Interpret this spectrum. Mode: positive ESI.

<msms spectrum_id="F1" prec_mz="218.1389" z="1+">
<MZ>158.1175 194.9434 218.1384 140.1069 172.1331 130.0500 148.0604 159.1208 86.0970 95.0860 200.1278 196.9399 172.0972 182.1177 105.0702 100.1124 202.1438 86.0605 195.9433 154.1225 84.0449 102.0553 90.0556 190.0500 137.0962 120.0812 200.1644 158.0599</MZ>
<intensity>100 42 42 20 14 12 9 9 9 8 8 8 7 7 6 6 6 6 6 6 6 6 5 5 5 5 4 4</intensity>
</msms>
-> Composition C10H20NO4+; not identified further. Likely class: Carboxylic acids and derivatives. Eluted at 0.9 min.
Fragment ions: m/z 218.1384 C10H20NO4+ (precursor); m/z 200.1278 C10H18NO3+ (loss of H2O); m/z 182.1177 C10H16NO2+ (loss of 2 H2O); m/z 172.1331 C9H18NO2+ (loss of CH2O2); m/z 172.0972 C8H14NO3+ (loss of C2H6O); m/z 158.1175 C8H16NO2+ (loss of C2H4O2); m/z 154.1225 C9H16NO+ (loss of CH2O2 + H2O); m/z 148.0604 C5H10NO4+ (loss of C5H10); m/z 140.1069 C8H14NO+ (loss of C2H6O3); m/z 137.0962 C9H13O+ (loss of CH7NO3); m/z 130.0500 C5H8NO3+ (loss of C5H12O); m/z 120.0812 C8H10N+ (loss of C2H10O4); m/z 105.0702 C8H9+; m/z 102.0553 C4H8NO2+; m/z 100.1124 C6H14N+; m/z 95.0860 C7H11+; m/z 90.0556 C3H8NO2+; m/z 86.0970 C5H12N+; m/z 86.0605 C4H8NO+; m/z 84.0449 C4H6NO+

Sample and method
Source given for the study: Homo sapiens
Acquired on: Q Exactive
Preparation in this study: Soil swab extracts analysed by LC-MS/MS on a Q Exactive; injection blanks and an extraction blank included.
Sample metadata: material: soil beneath corpse left hip; time: 14 days since placement; setting: pine forest; health: post rupture; treatment: corpse decomposition
Study: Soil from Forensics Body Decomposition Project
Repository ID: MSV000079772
